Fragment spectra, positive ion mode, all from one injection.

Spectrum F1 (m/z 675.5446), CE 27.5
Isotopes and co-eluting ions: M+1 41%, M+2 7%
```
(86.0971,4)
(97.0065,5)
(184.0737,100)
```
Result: C37H76N2O6P+; most likely C37H75N2O6P as [M+H]+. No structure assigned. Retention 8.5 min.
Peaks:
m/z 184.0737 C5H15NO4P+
m/z 86.0971 C5H12N+

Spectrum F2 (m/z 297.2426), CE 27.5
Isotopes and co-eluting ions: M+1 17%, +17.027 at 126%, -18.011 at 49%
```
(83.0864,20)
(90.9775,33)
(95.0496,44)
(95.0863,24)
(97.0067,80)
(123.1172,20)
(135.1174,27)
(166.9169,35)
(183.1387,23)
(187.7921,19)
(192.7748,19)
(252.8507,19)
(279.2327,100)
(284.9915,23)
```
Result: Ion formula C18H33O3+; adduct and structure open. Retention 34.1 min.
Peaks:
m/z 279.2327 C18H31O2+ loss of H2O
m/z 183.1387 C11H19O2+
m/z 135.1174 C10H15+
m/z 123.1172 C9H15+
m/z 95.0863 C7H11+
m/z 95.0496 C6H7O+
m/z 83.0864 C6H11+

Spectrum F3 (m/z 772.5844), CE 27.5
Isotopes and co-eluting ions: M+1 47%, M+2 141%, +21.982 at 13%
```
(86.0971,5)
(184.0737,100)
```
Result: Ion formula C43H83NO8P+; adduct and structure open. Retention 10.6 min.
Peaks:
m/z 184.0737 C5H15NO4P+
m/z 86.0971 C5H12N+

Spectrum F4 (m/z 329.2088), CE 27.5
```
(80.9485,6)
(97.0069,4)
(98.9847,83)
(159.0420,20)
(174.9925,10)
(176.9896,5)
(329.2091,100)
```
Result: Ion formula C19H30NaO3+; adduct and structure open. Another ion of the same compound would help confirm this. Retention 1.2 min.
Peaks:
m/z 329.2091 C19H30NaO3+ (precursor)
m/z 159.0420 C8H8NaO2+

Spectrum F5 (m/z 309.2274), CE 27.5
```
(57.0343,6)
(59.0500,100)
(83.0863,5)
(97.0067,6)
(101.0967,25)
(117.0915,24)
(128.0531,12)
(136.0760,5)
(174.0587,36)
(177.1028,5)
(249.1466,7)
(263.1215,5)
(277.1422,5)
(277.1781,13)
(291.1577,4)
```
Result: C15H33O6+; most likely C15H32O6 as [M+H]+. No structure assigned. Retention 0.9 min.
Peaks:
m/z 117.0915 C6H13O2+
m/z 101.0967 C6H13O+
m/z 83.0863 C6H11+
m/z 59.0500 C3H7O+
m/z 57.0343 C3H5O+

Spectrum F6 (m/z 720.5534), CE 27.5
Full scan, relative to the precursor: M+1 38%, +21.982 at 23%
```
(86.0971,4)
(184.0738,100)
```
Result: Ion formula C39H79NO8P+; adduct and structure open. Retention 10.5 min.
Peaks:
m/z 184.0738 C5H15NO4P+
m/z 86.0971 C5H12N+

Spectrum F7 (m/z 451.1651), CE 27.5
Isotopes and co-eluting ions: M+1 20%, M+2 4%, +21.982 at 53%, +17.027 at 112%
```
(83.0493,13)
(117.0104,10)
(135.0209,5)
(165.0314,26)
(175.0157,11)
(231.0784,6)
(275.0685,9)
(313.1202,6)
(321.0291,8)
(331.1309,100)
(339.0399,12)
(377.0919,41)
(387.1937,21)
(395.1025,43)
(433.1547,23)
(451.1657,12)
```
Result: The ion is best explained as C19H33O8P2+. Retention 0.9 min.
Peaks:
m/z 451.1657 C19H33O8P2+ (precursor)
m/z 433.1547 C19H31O7P2+ loss of H2O
m/z 395.1025 C15H25O8P2+ loss of C4H8
m/z 377.0919 C15H23O7P2+ loss of C4H10O
m/z 339.0399 C11H17O8P2+
m/z 321.0291 C11H15O7P2+
m/z 313.1202 C15H22O5P+
m/z 231.0784 C10H16O4P+
m/z 175.0157 C6H8O4P+
m/z 165.0314 C5H10O4P+
m/z 135.0209 C4H8O3P+
m/z 83.0493 C5H7O+

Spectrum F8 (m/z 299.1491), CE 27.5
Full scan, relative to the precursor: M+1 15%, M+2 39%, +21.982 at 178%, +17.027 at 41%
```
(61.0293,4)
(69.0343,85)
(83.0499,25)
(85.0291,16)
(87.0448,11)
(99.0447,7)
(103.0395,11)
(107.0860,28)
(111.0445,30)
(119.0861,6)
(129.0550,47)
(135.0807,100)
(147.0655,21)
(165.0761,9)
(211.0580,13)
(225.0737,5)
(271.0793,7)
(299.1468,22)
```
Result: C15H23O6+; most likely C15H22O6 as [M+H]+. No structure assigned. Retention 0.9 min.
Peaks:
m/z 299.1468 C15H23O6+ (precursor)
m/z 165.0761 C6H13O5+
m/z 147.0655 C6H11O4+
m/z 135.0807 C9H11O+
m/z 129.0550 C6H9O3+
m/z 119.0861 C9H11+
m/z 111.0445 C6H7O2+
m/z 107.0860 C8H11+
m/z 103.0395 C4H7O3+
m/z 99.0447 C5H7O2+
m/z 87.0448 C4H7O2+
m/z 85.0291 C4H5O2+
m/z 83.0499 C5H7O+
m/z 69.0343 C4H5O+
m/z 61.0293 C2H5O2+
Possible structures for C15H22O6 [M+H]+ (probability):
Cc1ccc(C2OCC(O)C(C(O)C(O)CO)O2)cc1C 0.14
Cc1ccc(C2OC(CO)C(O)C(C(O)CO)O2)cc1C 0.11
Cc1ccc(C2OCC(O)C(C(O)C(O)CO)O2)c(C)c1 0.05
not listed 0.70

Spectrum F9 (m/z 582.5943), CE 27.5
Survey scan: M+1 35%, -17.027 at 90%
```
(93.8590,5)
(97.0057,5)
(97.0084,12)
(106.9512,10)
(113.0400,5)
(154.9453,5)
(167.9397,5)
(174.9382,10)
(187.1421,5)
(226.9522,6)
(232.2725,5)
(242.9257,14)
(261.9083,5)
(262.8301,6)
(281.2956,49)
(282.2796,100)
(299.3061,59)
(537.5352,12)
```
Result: Ion formula C36H76N3O2+; adduct and structure open. Another ion of the same compound would help confirm this. Retention 13.4 min.
Peaks:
m/z 537.5352 C34H69N2O2+ loss of C2H7N
m/z 299.3061 C18H39N2O+
m/z 282.2796 C18H36NO+
m/z 281.2956 C18H37N2+

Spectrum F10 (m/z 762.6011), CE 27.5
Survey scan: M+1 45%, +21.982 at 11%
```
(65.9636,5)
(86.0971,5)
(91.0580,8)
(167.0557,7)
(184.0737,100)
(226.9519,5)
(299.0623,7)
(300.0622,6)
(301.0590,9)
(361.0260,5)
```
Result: Level 3: PC 34:0 | C42H84NO8P | [M+H]+. Only the total of carbons and double bonds is known. Retention 13.2 min.
Peaks:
m/z 184.0737 C5H15NO4P+
m/z 86.0971 C5H12N+

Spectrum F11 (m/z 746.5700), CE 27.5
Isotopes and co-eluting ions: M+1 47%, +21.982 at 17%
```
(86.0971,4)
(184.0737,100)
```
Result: C41H81NO8P+; most likely C41H80NO8P as [M+H]+. No structure assigned. Retention 10.6 min.
Peaks:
m/z 184.0737 C5H15NO4P+
m/z 86.0971 C5H12N+

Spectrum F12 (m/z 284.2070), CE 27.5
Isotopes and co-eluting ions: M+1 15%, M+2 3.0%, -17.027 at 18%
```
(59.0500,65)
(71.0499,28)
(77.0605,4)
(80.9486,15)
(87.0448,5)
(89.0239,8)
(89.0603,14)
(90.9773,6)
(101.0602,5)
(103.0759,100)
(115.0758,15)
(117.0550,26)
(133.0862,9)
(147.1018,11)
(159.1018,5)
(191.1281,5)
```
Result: C12H30NO6+; most likely C12H26O6 as [M+NH4]+. No structure assigned. Retention 0.9 min.
Peaks:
m/z 191.1281 C9H19O4+ loss of C3H11NO2
m/z 147.1018 C7H15O3+
m/z 133.0862 C6H13O3+
m/z 117.0550 C5H9O3+
m/z 115.0758 C6H11O2+
m/z 103.0759 C5H11O2+
m/z 101.0602 C5H9O2+
m/z 89.0603 C4H9O2+
m/z 89.0239 C3H5O3+
m/z 87.0448 C4H7O2+
m/z 77.0605 C3H9O2+
m/z 71.0499 C4H7O+
m/z 59.0500 C3H7O+
Possible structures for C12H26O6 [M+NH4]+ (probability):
2,5,8,11,14,17-Hexaoxaoctadecane, COCCOCCOCCOCCOCCOC 0.21
not listed 0.79

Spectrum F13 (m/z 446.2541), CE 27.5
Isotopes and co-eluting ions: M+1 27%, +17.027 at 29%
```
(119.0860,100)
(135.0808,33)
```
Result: Ion formula C25H36NO6+; adduct and structure open. Retention 1.1 min.
Peaks:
m/z 135.0808 C9H11O+
m/z 119.0860 C9H11+

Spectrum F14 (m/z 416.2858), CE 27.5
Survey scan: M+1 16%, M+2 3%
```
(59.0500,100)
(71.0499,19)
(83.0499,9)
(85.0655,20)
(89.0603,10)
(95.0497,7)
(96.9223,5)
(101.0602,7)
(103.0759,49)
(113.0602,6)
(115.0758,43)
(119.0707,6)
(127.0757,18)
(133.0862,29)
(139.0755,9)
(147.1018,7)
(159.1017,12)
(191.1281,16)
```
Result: C18H42NO9+; most likely C18H38O9 as [M+NH4]+. No structure assigned. Retention 0.9 min.
Peaks:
m/z 191.1281 C9H19O4+
m/z 159.1017 C8H15O3+
m/z 147.1018 C7H15O3+
m/z 139.0755 C8H11O2+
m/z 133.0862 C6H13O3+
m/z 127.0757 C7H11O2+
m/z 119.0707 C5H11O3+
m/z 115.0758 C6H11O2+
m/z 113.0602 C6H9O2+
m/z 103.0759 C5H11O2+
m/z 101.0602 C5H9O2+
m/z 95.0497 C6H7O+
m/z 89.0603 C4H9O2+
m/z 85.0655 C5H9O+
m/z 83.0499 C5H7O+
m/z 71.0499 C4H7O+
m/z 59.0500 C3H7O+
Possible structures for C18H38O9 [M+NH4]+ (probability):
COCC(OC)C(OC)C(OC)C(OC)C(OC)C(OC)C(COC)OC (in silico) 0.11
COCC(OC)C(OC)C(COC)OC(COC)C(OC)C(COC)OC (in silico) 0.03
not listed 0.86

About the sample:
Species: Homo sapiens
MS platform: Thermo Q Exactive Orbitrap
Time: day 0
Material: Adipocyte spheroids
Strain: TERT-hWA
Extract: ACN phase
Method: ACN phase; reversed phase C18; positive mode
Treatment: adipogenic differentiation cocktail
Data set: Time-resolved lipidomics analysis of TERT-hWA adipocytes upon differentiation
